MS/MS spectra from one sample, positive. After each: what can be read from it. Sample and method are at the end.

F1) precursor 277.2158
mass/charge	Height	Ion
277.216	999	precursor
259.206	202	C18H27O+ (loss of H2O)
241.195	145	C18H25+ (loss of 2 H2O)
231.090	391
230.958	166
213.080	486
212.945	323
212.871	159
175.148	134	C13H19+
161.096	144	C11H13O+
157.101	136
155.069	127
135.117	498	C10H15+
133.101	319	C10H13+
121.101	411	C9H13+
119.085	153	C9H11+
109.101	139	C8H13+
107.085	524	C8H11+
97.065	177	C6H9O+
95.085	471	C7H11+
95.049	134	C6H7O+
93.070	465	C7H9+
84.960	138
81.070	390	C6H9+
79.054	164	C6H7+
69.070	128	C5H9+
67.055	201	C5H7+
57.070	137	C4H9+
-> The ion is C18H29O2+. May be an in-source fragment. Observed at 319 s.

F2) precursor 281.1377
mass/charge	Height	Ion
263.201	35
253.216	30
147.065	52	C6H11O4+
136.084	58
135.080	999	C9H11O+
129.055	98	C6H9O3+
121.101	35
119.086	102	C9H11+
111.044	131	C6H7O2+
109.101	72	C8H13+
107.085	525	C8H11+
105.070	28
99.044	36
95.085	97	C7H11+
91.039	84	C3H7O3+
85.029	144	C4H5O2+
83.086	30
83.049	118	C5H7O+
81.070	76	C6H9+
81.034	55	C5H5O+
73.029	30
71.049	37
69.070	29
69.034	383	C4H5O+
67.055	43	C5H7+
61.029	102	C2H5O2+
57.034	143	C3H5O+
55.055	54	C4H7+
-> The ion is C15H21O5+. Observed at 335 s.
Chance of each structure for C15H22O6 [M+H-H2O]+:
27% Cc1ccc(C2OC(CO)C(O)C(C(O)CO)O2)cc1C
9% Cc1ccc(C2OCC(O)C(C(O)C(O)CO)O2)cc1C
7% Cc1ccc(C2OCC(O)C(C(O)C(O)CO)O2)c(C)c1
57% something else

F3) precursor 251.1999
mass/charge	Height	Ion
251.200	999	precursor
233.189	118	C16H25O+ (loss of H2O)
211.100	172
177.073	183
163.058	87
163.028	319
147.118	79	C11H15+
145.017	107
135.117	215	C10H15+
133.101	115	C10H13+
121.101	260	C9H13+
119.086	106	C9H11+
109.101	398	C8H13+
109.065	79	C7H9O+
107.086	271	C8H11+
97.065	246	C6H9O+
95.086	306	C7H11+
93.070	331	C7H9+
91.054	79	C7H7+
85.065	107	C5H9O+
83.086	93	C6H11+
81.070	450	C6H9+
79.055	210	C6H7+
71.049	281	C4H7O+
69.070	91	C5H9+
67.055	245	C5H7+
57.070	279	C4H9+
55.055	89	C4H7+
-> The ion is C16H27O2+. Observed at 331 s.
Chance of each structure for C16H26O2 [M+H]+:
28% hexadeca-3,5-diene-2,15-dione, CC(=O)C=CC=CCCCCCCCCC(C)=O
72% something else

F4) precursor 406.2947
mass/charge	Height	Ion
406.295	999	precursor
378.866	9
375.272	14
374.269	325	C23H36NO3+ (loss of CH4O)
346.276	15
342.244	58	C22H32NO2+ (loss of C2H8O2)
314.247	33	C21H32NO+ (loss of C3H8O3)
285.855	10
172.222	10
-> Likely formula C24H39NO4 ([M+H]+, ion C24H40NO4+). Class: Prenol lipids. Observed at 317 s.
Chance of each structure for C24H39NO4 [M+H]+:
14% CCN1CC2(C)CCC(OC)C34C5CC6C(OC)CC(OC)(C(CC23)C14)C5C6O
86% something else

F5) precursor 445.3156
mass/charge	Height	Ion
299.257	86	C18H35O3+
281.246	68	C18H33O2+
263.237	104	C18H31O+
245.227	82
147.117	57	C11H15+
141.128	73	C9H17O+
133.101	236	C10H13+
129.054	999	C6H9O3+
123.117	70	C9H15+
111.117	87	C8H15+
111.044	109	C6H7O2+
109.101	120	C8H13+
99.044	55	C5H7O2+
97.101	331	C7H13+
95.085	268	C7H11+
85.101	61	C6H13+
83.086	119	C6H11+
83.049	271	C5H7O+
81.070	318	C6H9+
81.034	203	C5H5O+
71.086	218	C5H11+
71.049	95	C4H7O+
69.070	91	C5H9+
69.034	183	C4H5O+
67.055	114	C5H7+
57.070	125	C4H9+
57.034	94	C3H5O+
55.055	105	C4H7+
-> The ion is C24H45O7+. Observed at 317 s.

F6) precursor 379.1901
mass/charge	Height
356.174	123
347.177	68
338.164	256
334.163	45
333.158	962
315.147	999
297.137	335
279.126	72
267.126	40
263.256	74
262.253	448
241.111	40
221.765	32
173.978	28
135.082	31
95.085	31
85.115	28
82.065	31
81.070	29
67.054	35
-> No confident match or formula. Observed at 316 s.

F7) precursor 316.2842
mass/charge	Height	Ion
304.189	211
271.938	225
263.236	285
195.102	202
173.065	209
171.998	207
131.906	226
119.890	202
109.101	394	C8H13+
101.884	208
97.101	427	C7H13+
95.085	911	C7H11+
83.086	947	C6H11+
81.070	999	C6H9+
75.909	181
71.086	776	C5H11+
69.070	386	C5H9+
66.009	184	C4H2O+•
57.070	501	C4H9+
-> The ion is C18H38NO3+. Observed at 326 s.

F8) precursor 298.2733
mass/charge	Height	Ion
263.237	348	C18H31O+ (loss of H2O + NH3)
245.226	380	C18H29+ (loss of 2 H2O + NH3)
232.928	163
163.148	190	C12H19+
161.133	218	C12H17+
155.143	210	C10H19O+
151.112	195	C10H15O+
149.132	158	C11H17+
147.117	337	C11H15+
141.127	158	C9H17O+
135.117	183	C10H15+
133.101	301	C10H13+
123.117	276	C9H15+
121.101	231	C9H13+
119.085	247	C9H11+
111.117	297	C8H15+
109.101	555	C8H13+
107.085	287	C8H11+
97.101	827	C7H13+
95.086	908	C7H11+
85.101	188	C6H13+
83.086	859	C6H11+
81.070	999	C6H9+
71.086	489	C5H11+
69.070	900	C5H9+
67.055	409	C5H7+
57.070	541	C4H9+
55.055	401	C4H7+
-> The ion is C18H36NO2+. Observed at 319 s.

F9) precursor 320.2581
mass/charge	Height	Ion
320.258	999	precursor
289.235	24
288.232	251	C19H30NO+ (loss of CH4O)
279.193	24
260.236	32
232.879	17
212.906	19
129.091	31	C7H13O2+
123.117	26	C9H15+
116.868	17
109.101	18	C8H13+
-> The ion is C20H34NO2+. Observed at 322 s.
Chance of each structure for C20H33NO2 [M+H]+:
10% methyl 4-(dodecylamino)benzoate, CCCCCCCCCCCCNc1ccc(C(=O)OC)cc1
6% COC1CC2C3C(C)CC4NC(=O)CCC4(C)C3CCC2(C)C1
4% COC1CCC2C3CCC4N(C)C(=O)CCC4(C)C3CCC12C
80% something else

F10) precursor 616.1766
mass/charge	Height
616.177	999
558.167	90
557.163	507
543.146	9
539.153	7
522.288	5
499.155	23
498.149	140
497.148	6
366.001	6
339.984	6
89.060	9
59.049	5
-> No confident match or formula. Observed at 327 s.

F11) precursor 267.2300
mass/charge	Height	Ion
267.228	273
249.185	171
229.180	176
221.190	496	C15H25O+ (loss of C2H6O)
217.195	162	C16H25+ (loss of CH6O2)
149.133	210	C11H17+
147.117	160
135.117	318	C10H15+
133.101	220	C10H13+
123.117	145	C9H15+
121.101	307	C9H13+
119.086	246	C9H11+
113.096	431	C7H13O+
109.101	736	C8H13+
107.086	171	C8H11+
99.080	170	C6H11O+
97.101	290	C7H13+
95.086	999	C7H11+
93.070	340	C7H9+
91.054	163	C7H7+
83.086	417	C6H11+
81.070	736	C6H9+
71.086	178	C5H11+
71.049	163	C4H7O+
69.070	240	C5H9+
67.055	288	C5H7+
57.070	151	C4H9+
55.055	184	C4H7+
-> The ion is C17H31O2+. Observed at 328 s.

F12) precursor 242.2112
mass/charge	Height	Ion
242.211	999	precursor
224.201	36	C14H26NO+ (loss of H2O)
200.237	45
196.206	98	C13H26N+ (loss of CH2O2)
177.163	21	C13H21+ (loss of CH7NO2)
139.111	19	C9H15O+
135.117	37
123.080	14	C8H11O+
121.101	70	C9H13+
112.075	42	C6H10NO+
109.101	71	C8H13+
107.085	58	C8H11+
99.068	18
97.101	66	C7H13+
97.065	19	C6H9O+
95.086	108	C7H11+
93.070	45	C7H9+
84.044	46	C4H6NO+
83.086	77	C6H11+
81.070	106	C6H9+
79.054	18	C6H7+
71.086	57	C5H11+
71.073	15
70.065	15	C4H8N+
69.070	87	C5H9+
67.055	71	C5H7+
57.070	113	C4H9+
55.055	47	C4H7+
-> The ion is C14H28NO2+. Observed at 315 s.

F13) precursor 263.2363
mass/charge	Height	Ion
263.236	999	precursor
245.227	968	C18H29+ (loss of H2O)
245.154	182
229.778	156
199.064	242
189.073	159
161.132	196	C12H17+
149.132	326	C11H17+
149.060	713
147.117	331	C11H15+
135.117	181	C10H15+
133.101	231	C10H13+
123.117	293	C9H15+
121.101	611	C9H13+
119.086	347	C9H11+
109.101	711	C8H13+
107.086	229	C8H11+
105.070	292	C8H9+
95.086	836	C7H11+
93.070	182	C7H9+
91.054	242	C7H7+
83.049	160	C5H7O+
81.070	941	C6H9+
71.086	160	C5H11+
69.070	178	C5H9+
67.055	529	C5H7+
57.070	274	C4H9+
55.055	151	C4H7+
-> The ion is C18H31O+. Observed at 323 s.

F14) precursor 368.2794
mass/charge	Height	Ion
368.281	449	precursor
305.163	24
287.152	57
189.163	53	C14H21+
166.061	12
157.049	20
144.102	22
133.101	14
123.117	28
121.101	17
119.084	14
109.101	27
97.101	19
95.085	49	C7H11+
93.070	20
91.048	13
86.032	22
85.029	999	C4H5O2+
84.960	17
81.070	53	C6H9+
67.055	21
60.081	163	C3H10N+
-> The ion is C21H38NO4+. Class: Fatty Acyls. Observed at 321 s.

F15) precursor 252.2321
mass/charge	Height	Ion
252.231	315	precursor
235.206	383	C16H27O+ (loss of NH3)
217.195	469	C16H25+ (loss of H2O + NH3)
203.180	100	C15H23+ (loss of CH7NO)
197.117	99
161.133	95
149.132	123	C11H17+
147.117	235
135.117	278	C10H15+
133.101	427	C10H13+
123.117	260	C9H15+
121.101	297	C9H13+
119.086	309	C9H11+
109.101	544	C8H13+
107.086	281	C8H11+
105.070	215	C8H9+
97.101	212	C7H13+
95.085	999	C7H11+
93.070	350	C7H9+
91.054	105	C7H7+
85.065	96	C5H9O+
83.086	238	C6H11+
81.070	706	C6H9+
71.086	235	C5H11+
69.070	332	C5H9+
67.055	418	C5H7+
57.070	233	C4H9+
55.055	97	C4H7+
-> The ion is C16H30NO+. Class: Fatty Acyls. Observed at 321 s.

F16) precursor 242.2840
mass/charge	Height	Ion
242.284	999	precursor
202.037	35
166.987	28
130.159	45	C8H20N+
123.117	35
109.101	48
97.101	28	C7H13+
95.085	101
83.086	46	C6H11+
81.070	146
77.006	32
71.086	288	C5H11+
57.070	289	C4H9+
-> The ion is C16H36N+. Observed at 324 s.

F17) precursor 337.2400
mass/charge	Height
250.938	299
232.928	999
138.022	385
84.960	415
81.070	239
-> No annotation. Observed at 317 s.

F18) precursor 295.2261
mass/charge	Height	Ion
277.215	728
181.159	190	C12H21O+
161.132	224	C12H17+
151.111	208	C10H15O+
135.116	346	C10H15+
135.081	574	C9H11O+
133.101	428	C10H13+
127.112	343	C8H15O+
121.101	741	C9H13+
119.086	299	C9H11+
109.101	504	C8H13+
107.086	490	C8H11+
105.070	238	C8H9+
99.044	999	C5H7O2+
97.101	321	C7H13+
97.065	319	C6H9O+
95.086	701	C7H11+
95.049	519	C6H7O+
93.070	548	C7H9+
91.054	268	C7H7+
84.960	206
83.085	321	C6H11+
81.070	658	C6H9+
79.054	346	C6H7+
71.049	222	C4H7O+
69.070	355	C5H9+
67.055	515	C5H7+
57.070	923	C4H9+
-> Formula C18H30O3 ([M+H]+), rings plus double bonds: 4. No structure assigned. Observed at 324 s.

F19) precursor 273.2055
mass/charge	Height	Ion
273.205	718	precursor
209.190	375	C14H25O+ (loss of CH2O2 + H2O)
201.163	242	C15H21+ (loss of H8O4)
191.179	760	C14H23+ (loss of CH6O4)
155.975	275
153.127	123	C10H17O+
149.132	336	C11H17+
139.112	270	C9H15O+
135.117	727	C10H15+
125.096	134	C8H13O+
121.101	640	C9H13+
111.081	252	C7H11O+
109.101	483	C8H13+
107.086	266	C8H11+
97.101	352	C7H13+
97.065	245	C6H9O+
95.085	999	C7H11+
93.070	231	C7H9+
88.076	112
85.101	137	C6H13+
83.086	547	C6H11+
81.070	632	C6H9+
79.054	108	C6H7+
71.086	374	C5H11+
69.070	496	C5H9+
67.055	301	C5H7+
57.070	333	C4H9+
55.055	131	C4H7+
-> Likely formula C15H28O4 ([M+H]+, ion C15H29O4+). Class: Fatty Acyls. Observed at 336 s.
Chance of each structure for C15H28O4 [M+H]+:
46% Pentadecanedioic acid, O=C(O)CCCCCCCCCCCCCC(=O)O
54% something else

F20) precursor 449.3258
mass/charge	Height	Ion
449.329	142	precursor
289.215	445	C19H29O2+
272.211	44
271.336	38
271.205	999	C19H27O+
253.195	208
145.101	56	C11H13+
103.909	35
95.085	41	C7H11+
-> Likely formula C27H44O5 ([M+H]+, ion C27H45O5+). Observed at 324 s.
Chance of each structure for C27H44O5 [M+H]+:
7% Asperagenin, CC1C2C(CC3C4CC(O)C5CC(O)CCC5(C)C4CCC32C)OC12CCC(C)(O)CO2
3% CC1C2C(CC3C4CCC5CC(O)CC(O)C5(C)C4CCC32C)OC12CCC(C)(O)CO2
90% something else

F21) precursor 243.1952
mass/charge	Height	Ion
243.196	319	precursor
225.184	36	C14H25O2+ (loss of H2O)
197.189	60
189.164	242	C14H21+ (loss of 3 H2O)
179.179	206
147.117	43	C11H15+ (loss of C3H12O3)
133.101	83	C10H13+
123.117	351	C9H15+
121.101	63	C9H13+
115.112	70
111.117	66	C8H15+
111.080	76	C7H11O+
109.101	688	C8H13+
107.086	133	C8H11+
97.101	361	C7H13+
96.089	40
95.086	999	C7H11+
93.070	97	C7H9+
85.065	65	C5H9O+
83.086	613	C6H11+
81.070	525	C6H9+
79.054	35	C6H7+
71.086	35	C5H11+
71.049	90	C4H7O+
69.070	198	C5H9+
67.055	214	C5H7+
57.070	103	C4H9+
55.055	150	C4H7+
-> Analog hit: FA 18:2;O | [M+H]+ | delta -54.0470 | -C4H6. (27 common, 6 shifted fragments) So [M+H]+ of C14H26O3. The scaffold is a hypothesis. Observed at 332 s.

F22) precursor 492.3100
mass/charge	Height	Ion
492.308	56	precursor
247.823	47
228.912	53
184.073	999	C5H15NO4P+
167.173	49
104.107	681	C5H14NO+
86.096	193	C5H12N+
55.977	40
50.069	37
-> Fragments are those of a lysophosphatidylcholine. Mass fits LPC 16:2, C24H46NO7P, as [M+H]+. Double-bond position and branching are not determined. Observed at 332 s.

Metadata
Species: Mus musculus
MS platform: Q Exactive
Extract: methanol-water (4:1)
Method: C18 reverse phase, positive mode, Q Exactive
Treatment: control (no sleep deprivation)
Strain: C57BL/6N
Health: healthy
Material: serum
Data set: ONR Primary - plasma
